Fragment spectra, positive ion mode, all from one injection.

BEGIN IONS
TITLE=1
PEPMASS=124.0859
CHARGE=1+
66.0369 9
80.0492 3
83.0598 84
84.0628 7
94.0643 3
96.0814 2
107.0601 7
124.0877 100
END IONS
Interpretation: The ion is C6H10N3+. (p = 1.00). tR 240 s.
Peaks: 83.0598 = C4H7N2+; 107.0601 = C6H7N2+; 124.0877 = C6H10N3+ (precursor)

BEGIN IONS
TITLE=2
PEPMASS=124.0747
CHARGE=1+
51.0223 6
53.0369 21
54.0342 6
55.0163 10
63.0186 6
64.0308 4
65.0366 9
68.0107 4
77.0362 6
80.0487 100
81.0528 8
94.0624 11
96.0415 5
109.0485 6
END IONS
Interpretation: C7H10NO+; most likely C7H9NO as [M+H]+. No structure assigned. (p = 0.95). tR 37 s.
Peaks: 51.0223 = C4H3+; 53.0369 = C4H5+; 54.0342 = C3H4N+; 55.0163 = C3H3O+; 80.0487 = C5H6N+
Candidates for C7H9NO [M+H]+, with the chance of each: 3,5-dimethyl-3H-pyridin-4-one, CC1=CN=CC(C)C1=O: 0.18; 2,3-dimethyl-3H-pyridin-4-one, CC1=NC=CC(=O)C1C: 0.13; 2,4-dimethyl-2H-pyridin-3-one, CC1=CC=NC(C)C1=O: 0.12; none of these: 0.57

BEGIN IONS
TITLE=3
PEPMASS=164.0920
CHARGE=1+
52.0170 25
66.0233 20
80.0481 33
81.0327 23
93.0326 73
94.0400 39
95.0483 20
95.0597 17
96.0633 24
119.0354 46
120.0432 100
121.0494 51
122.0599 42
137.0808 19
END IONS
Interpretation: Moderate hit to 6-dimethylaminopurine, CN(C)c1ncnc2[nH]cnc12; C7H9N5 as [M+H]+. The formula is firmer than the structure. Class: Organoheterocyclic compounds > Imidazopyrimidines. tR 31 s.
Peaks: 52.0170 = C3H2N+; 94.0400 = C4H4N3+; 95.0597 = C5H7N2+; 119.0354 = C5H3N4+; 121.0494 = C5H5N4+; 137.0808 = C6H9N4+

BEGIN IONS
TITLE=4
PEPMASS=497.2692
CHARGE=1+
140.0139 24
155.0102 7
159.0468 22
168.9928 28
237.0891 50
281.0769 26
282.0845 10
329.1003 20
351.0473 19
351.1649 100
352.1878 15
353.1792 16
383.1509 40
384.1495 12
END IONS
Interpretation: Best formula C23H37FN6O3S as [M+H]+; not identified further. tR 131 s.
Peaks: 159.0468 = C7H11O2S+; 383.1509 = C17H24FN4O3S+; 384.1495 = C16H23FN5O3S+

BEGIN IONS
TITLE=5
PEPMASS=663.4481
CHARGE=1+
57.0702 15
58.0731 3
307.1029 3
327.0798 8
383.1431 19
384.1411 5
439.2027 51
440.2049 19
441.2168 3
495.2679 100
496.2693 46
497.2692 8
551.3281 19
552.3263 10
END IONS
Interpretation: Level 3: C42H63O4P | [M+H]+ | Tris(2,4-di-tert-butylphenyl)phosphate or isomer | CC(C)(C)c1ccc(OP(=O)(Oc2ccc(C(C)(C)C)cc2C(C)(C)C)Oc2ccc(C(C)(C)C)cc2C(C)(C)C)c(C(C)(C)C)c1. Class: Organic acids and derivatives / Organic phosphoric acids and derivatives. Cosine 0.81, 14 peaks. tR 225 s.
Peaks: 383.1431 = C22H24O4P+; 439.2027 = C26H32O4P+; 495.2679 = C30H40O4P+; 551.3281 = C34H48O4P+

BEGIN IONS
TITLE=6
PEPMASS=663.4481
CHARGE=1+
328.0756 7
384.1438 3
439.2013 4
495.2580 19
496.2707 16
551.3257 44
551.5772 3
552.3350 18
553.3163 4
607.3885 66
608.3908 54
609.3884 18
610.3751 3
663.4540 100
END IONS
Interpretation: C42H63O4P, [M+H]+: Tris(2,4-di-tert-butylphenyl)phosphate or an isomer (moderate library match). CC(C)(C)c1ccc(OP(=O)(Oc2ccc(C(C)(C)C)cc2C(C)(C)C)Oc2ccc(C(C)(C)C)cc2C(C)(C)C)c(C(C)(C)C)c1. Class: Organic phosphoric acids and derivatives. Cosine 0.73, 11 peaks. tR 230 s.
Peaks: 439.2013 = C26H32O4P+; 551.3257 = C34H48O4P+; 607.3885 = C38H56O4P+; 663.4540 = C42H64O4P+ (precursor)

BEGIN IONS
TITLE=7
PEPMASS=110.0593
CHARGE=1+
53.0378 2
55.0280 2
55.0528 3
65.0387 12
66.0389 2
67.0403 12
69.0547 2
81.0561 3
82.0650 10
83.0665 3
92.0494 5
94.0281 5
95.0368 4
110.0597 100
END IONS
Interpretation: C6H8NO+; most likely C6H7NO as [M+H]+. No structure assigned. (p = 0.91). tR 28 s.
Peaks: 53.0378 = C4H5+; 55.0528 = C4H7+; 65.0387 = C5H5+; 82.0650 = C5H8N+; 92.0494 = C6H6N+; 94.0281 = C5H4NO+; 110.0597 = C6H8NO+ (precursor)

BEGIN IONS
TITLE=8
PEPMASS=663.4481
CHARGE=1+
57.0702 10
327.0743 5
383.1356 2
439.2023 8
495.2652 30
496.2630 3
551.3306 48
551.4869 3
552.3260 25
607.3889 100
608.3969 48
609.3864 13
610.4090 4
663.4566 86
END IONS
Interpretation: C42H63O4P, seen as [M+H]+. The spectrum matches Tris(2,4-di-tert-butylphenyl)phosphate, c1c(C(C)(C)C)ccc(OP(=O)(Oc2ccc(C(C)(C)C)cc2C(C)(C)C)Oc2ccc(C(C)(C)C)cc2C(C)(C)C)c1C(C)(C)C (MSI level 2). Stereochemistry is not determined. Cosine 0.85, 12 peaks. tR 227 s.
Peaks: 327.0743 = C18H16O4P+; 439.2023 = C26H32O4P+; 495.2652 = C30H40O4P+; 551.3306 = C34H48O4P+; 607.3889 = C38H56O4P+; 663.4566 = C42H64O4P+ (precursor)

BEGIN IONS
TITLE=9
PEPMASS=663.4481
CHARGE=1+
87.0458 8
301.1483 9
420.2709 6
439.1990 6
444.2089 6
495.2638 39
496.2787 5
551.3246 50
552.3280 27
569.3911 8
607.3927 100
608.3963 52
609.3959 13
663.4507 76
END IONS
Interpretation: Level 3: C42H63O4P | [M+H]+ | Tris(2,4-di-tert-butylphenyl)phosphate or isomer | CC(C)(C)c1ccc(OP(=O)(Oc2ccc(C(C)(C)C)cc2C(C)(C)C)Oc2ccc(C(C)(C)C)cc2C(C)(C)C)c(C(C)(C)C)c1. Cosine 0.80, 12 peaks. tR 238 s.
Peaks: 439.1990 = C26H32O4P+; 495.2638 = C30H40O4P+; 551.3246 = C34H48O4P+; 607.3927 = C38H56O4P+; 663.4507 = C42H64O4P+ (precursor)

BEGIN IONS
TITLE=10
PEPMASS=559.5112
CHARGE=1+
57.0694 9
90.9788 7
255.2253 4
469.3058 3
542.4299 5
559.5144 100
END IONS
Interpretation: C34H68N2NaO2+; most likely C34H68N2O2 as [M+Na]+. No structure assigned. This ion alone may not settle the call. (p = 0.90). tR 222 s.
Peaks: 57.0694 = C4H9+; 559.5144 = C34H68N2NaO2+ (precursor)

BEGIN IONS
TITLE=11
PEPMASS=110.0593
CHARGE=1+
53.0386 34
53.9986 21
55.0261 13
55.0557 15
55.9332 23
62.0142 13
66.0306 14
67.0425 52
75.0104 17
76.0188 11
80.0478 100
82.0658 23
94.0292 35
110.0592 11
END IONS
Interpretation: C6H8NO+; most likely C6H7NO as [M+H]+. No structure assigned. Likely class: Pyridines and derivatives. (p = 0.97). tR 26 s.
Peaks: 53.0386 = C4H5+; 53.9986 = C2NO+; 55.0557 = C4H7+; 80.0478 = C5H6N+; 82.0658 = C5H8N+; 94.0292 = C5H4NO+; 110.0592 = C6H8NO+ (precursor)
Candidates for C6H7NO [M+H]+, with the chance of each: 6-Methyl-3-hydroxypyridine, Cc1ccc(O)cn1: 0.35; none of these: 0.65

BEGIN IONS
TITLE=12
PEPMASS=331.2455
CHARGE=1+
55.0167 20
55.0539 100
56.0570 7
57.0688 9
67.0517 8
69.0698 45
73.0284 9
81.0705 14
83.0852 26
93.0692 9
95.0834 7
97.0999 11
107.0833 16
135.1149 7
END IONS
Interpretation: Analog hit: Dibutyl nonanedioate | CCCCOC(=O)CCCCCCCC(=O)OCCCC | [M+H]+ | delta +30.0106 | +CH2O. So [M+H]+ of C18H34O5. The scaffold is a hypothesis. tR 134 s.
Peaks: 55.0167 = C3H3O+; 55.0539 = C4H7+; 57.0688 = C4H9+; 69.0698 = C5H9+; 73.0284 = C3H5O2+; 81.0705 = C6H9+; 83.0852 = C6H11+; 93.0692 = C7H9+; 97.0999 = C7H13+

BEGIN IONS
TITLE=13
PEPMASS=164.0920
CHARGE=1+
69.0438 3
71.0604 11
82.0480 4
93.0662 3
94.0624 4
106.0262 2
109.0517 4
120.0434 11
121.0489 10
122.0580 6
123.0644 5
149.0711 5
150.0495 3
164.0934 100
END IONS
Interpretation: The ion is C7H10N5+. Likely class: Imidazopyrimidines. (p = 0.99). tR 31 s.
Peaks: 69.0438 = C3H5N2+; 71.0604 = C3H7N2+; 109.0517 = C4H5N4+; 121.0489 = C5H5N4+; 164.0934 = C7H10N5+ (precursor)

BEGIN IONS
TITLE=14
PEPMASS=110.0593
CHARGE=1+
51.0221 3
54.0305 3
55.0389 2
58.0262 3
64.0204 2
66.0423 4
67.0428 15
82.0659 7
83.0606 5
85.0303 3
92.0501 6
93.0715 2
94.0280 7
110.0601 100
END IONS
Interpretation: C6H8NO+; most likely C6H7NO as [M+H]+. No structure assigned. (p = 0.97). tR 29 s.
Peaks: 51.0221 = C4H3+; 82.0659 = C5H8N+; 92.0501 = C6H6N+; 94.0280 = C5H4NO+; 110.0601 = C6H8NO+ (precursor)
Candidates for C6H7NO [M+H]+, with the chance of each: 6-Methyl-3-hydroxypyridine, Cc1ccc(O)cn1: 0.13; 1-Methyl-2-pyridone, Cn1ccccc1=O: 0.05; 3-Hydroxy-2-methylpyridine, Cc1ncccc1O: 0.04; none of these: 0.78

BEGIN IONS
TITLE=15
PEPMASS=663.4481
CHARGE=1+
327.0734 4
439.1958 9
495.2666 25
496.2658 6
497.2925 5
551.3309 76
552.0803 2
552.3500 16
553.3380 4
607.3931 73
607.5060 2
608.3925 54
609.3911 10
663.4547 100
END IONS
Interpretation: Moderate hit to Tris(2,4-di-tert-butylphenyl)phosphate, CC(C)(C)c1ccc(OP(=O)(Oc2ccc(C(C)(C)C)cc2C(C)(C)C)Oc2ccc(C(C)(C)C)cc2C(C)(C)C)c(C(C)(C)C)c1; C42H63O4P as [M+H]+. The formula is firmer than the structure. (Organic phosphoric acids and derivatives). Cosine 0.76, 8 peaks. tR 228 s.
Peaks: 495.2666 = C30H40O4P+; 551.3309 = C34H48O4P+; 553.3380 = C34H50O4P+; 607.3931 = C38H56O4P+; 663.4547 = C42H64O4P+ (precursor)

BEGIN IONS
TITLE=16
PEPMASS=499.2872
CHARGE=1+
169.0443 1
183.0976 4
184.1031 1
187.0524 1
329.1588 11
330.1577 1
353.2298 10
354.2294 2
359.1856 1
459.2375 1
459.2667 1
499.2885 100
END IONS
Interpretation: C24H44NaO9+; most likely C24H44O9 as [M+Na]+. No structure assigned. (p = 0.94). tR 136 s.
Peaks: 183.0976 = C8H16NaO3+; 353.2298 = C18H34NaO5+; 499.2885 = C24H44NaO9+ (precursor)
Candidates for C24H44O9 [M+Na]+, with the chance of each: CCCCCCCC(CC(=O)O)OC(=O)CC(CCCCC)OC1OC(C)C(O)C(O)C1O: 0.36; CCCCCCCC(CC(=O)OC(CCCCC)CC(=O)O)OC1OC(C)C(O)C(O)C1O (in silico): 0.04; CC1OC(OCCCCCCCC(=O)OCCCCCCCCCC(=O)O)C(O)C(O)C1O (in silico): 0.03; none of these: 0.57

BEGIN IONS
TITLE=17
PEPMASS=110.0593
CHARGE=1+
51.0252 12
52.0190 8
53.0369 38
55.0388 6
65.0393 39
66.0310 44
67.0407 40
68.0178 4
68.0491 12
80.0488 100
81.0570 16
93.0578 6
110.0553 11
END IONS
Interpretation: C6H8NO+; most likely C6H7NO as [M+H]+. No structure assigned. (p = 0.94). tR 25 s.
Peaks: 52.0190 = C3H2N+; 53.0369 = C4H5+; 65.0393 = C5H5+; 68.0491 = C4H6N+; 80.0488 = C5H6N+
Candidates for C6H7NO [M+H]+, with the chance of each: Cn1cccc1C=O: 0.20; 5-Methyl-1H-pyrrole-2-carbaldehyde, Cc1ccc(C=O)[nH]1: 0.11; 4-methyl-1H-pyrrole-2-carbaldehyde, Cc1c[nH]c(C=O)c1: 0.10; 4-methyl-1H-pyrrole-3-carbaldehyde, Cc1c[nH]cc1C=O: 0.07; none of these: 0.52

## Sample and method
Species: Antarctic bacteria
MS platform: Agilent QTOF
Medium: M2
Treatment: sodium nitroprusside (SNP)
Study: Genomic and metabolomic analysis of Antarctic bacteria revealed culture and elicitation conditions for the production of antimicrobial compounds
Keywords: Metabolome, Antarctic, Bacteria
